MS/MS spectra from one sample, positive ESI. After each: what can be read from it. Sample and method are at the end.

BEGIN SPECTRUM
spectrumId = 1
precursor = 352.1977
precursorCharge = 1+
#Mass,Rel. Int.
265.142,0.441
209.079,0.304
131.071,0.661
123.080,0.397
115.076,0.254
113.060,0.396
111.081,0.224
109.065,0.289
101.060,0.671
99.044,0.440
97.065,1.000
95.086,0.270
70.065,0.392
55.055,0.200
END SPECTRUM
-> The ion is C15H30NO8+. Estimated probability 0.95. Retention time: 2.6 min.
Fragment ions: 131.071 C6H11O3+; 115.076 C6H11O2+; 113.060 C6H9O2+; 111.081 C7H11O+; 109.065 C7H9O+; 101.060 C5H9O2+; 99.044 C5H7O2+; 97.065 C6H9O+; 95.086 C7H11+; 55.055 C4H7+

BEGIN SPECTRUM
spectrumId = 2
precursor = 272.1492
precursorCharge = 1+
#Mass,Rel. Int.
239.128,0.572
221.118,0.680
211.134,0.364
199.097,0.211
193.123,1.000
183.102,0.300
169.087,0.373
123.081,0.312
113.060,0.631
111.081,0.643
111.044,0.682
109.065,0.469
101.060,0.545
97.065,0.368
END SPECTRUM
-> Tentative composition C13H22NO5+. Estimated probability 0.75. Retention time: 2.7 min.
Fragment ions: 211.134 C12H19O3+ (loss of CH3NO2); 199.097 C10H15O4+ (loss of C3H7NO); 193.123 C12H17O2+ (loss of CH5NO3); 183.102 C10H15O3+ (loss of C3H7NO2); 169.087 C9H13O3+; 113.060 C6H9O2+; 111.081 C7H11O+; 111.044 C6H7O2+; 109.065 C7H9O+; 101.060 C5H9O2+; 97.065 C6H9O+

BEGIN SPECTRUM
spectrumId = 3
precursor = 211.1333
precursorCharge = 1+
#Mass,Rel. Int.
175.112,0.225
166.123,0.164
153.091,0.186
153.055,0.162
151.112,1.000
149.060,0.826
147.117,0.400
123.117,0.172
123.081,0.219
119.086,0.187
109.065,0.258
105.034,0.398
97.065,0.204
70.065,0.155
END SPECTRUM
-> Level 4: C12H19O3+. Co-elutes with scan 2, which gives this ion as a fragment: possibly formed in the source. Retention time: 2.7 min.
Fragment ions: 175.112 C12H15O+ (loss of 2 H2O); 153.091 C9H13O2+ (loss of C3H6O); 153.055 C8H9O3+ (loss of C4H10); 151.112 C10H15O+ (loss of C2H4O2); 149.060 C9H9O2+ (loss of C3H10O); 147.117 C11H15+ (loss of CH2O2 + H2O); 123.117 C9H15+ (loss of C3H4O3); 119.086 C9H11+ (loss of C3H8O3); 109.065 C7H9O+; 105.034 C7H5O+; 97.065 C6H9O+

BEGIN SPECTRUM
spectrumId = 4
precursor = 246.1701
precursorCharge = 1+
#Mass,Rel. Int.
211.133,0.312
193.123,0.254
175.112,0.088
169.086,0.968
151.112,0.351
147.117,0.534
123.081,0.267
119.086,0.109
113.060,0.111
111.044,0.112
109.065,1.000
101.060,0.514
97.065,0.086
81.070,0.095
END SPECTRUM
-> The ion is C12H24NO4+. Estimated probability 1.00. Retention time: 2.7 min.
Fragment ions: 211.133 C12H19O3+ (loss of H2O + NH3); 193.123 C12H17O2+ (loss of 2 H2O + NH3); 175.112 C12H15O+ (loss of H9NO3); 169.086 C9H13O3+ (loss of C3H11NO); 151.112 C10H15O+ (loss of C2H9NO3); 147.117 C11H15+ (loss of CH9NO4); 119.086 C9H11+; 113.060 C6H9O2+; 111.044 C6H7O2+; 109.065 C7H9O+; 101.060 C5H9O2+; 97.065 C6H9O+; 81.070 C6H9+

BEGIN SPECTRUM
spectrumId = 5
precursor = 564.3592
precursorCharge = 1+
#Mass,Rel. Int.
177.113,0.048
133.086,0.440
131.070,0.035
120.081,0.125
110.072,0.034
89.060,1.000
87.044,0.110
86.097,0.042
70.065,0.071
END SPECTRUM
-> The ion is C24H54NO13+. Likely class: Organooxygen compounds. Estimated probability 1.00. Retention time: 2.8 min.
Fragment ions: 177.113 C8H17O4+; 133.086 C6H13O3+; 89.060 C4H9O2+; 87.044 C4H7O2+

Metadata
Organism or sample type: Homo sapiens
MS platform: Q Exactive
Method: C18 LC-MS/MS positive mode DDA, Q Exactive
Treatment: peroxymonosulfate bleaching
Material: tooth crown (enamel and dentin)
Study: phase 3 300 human teeth samples
Repository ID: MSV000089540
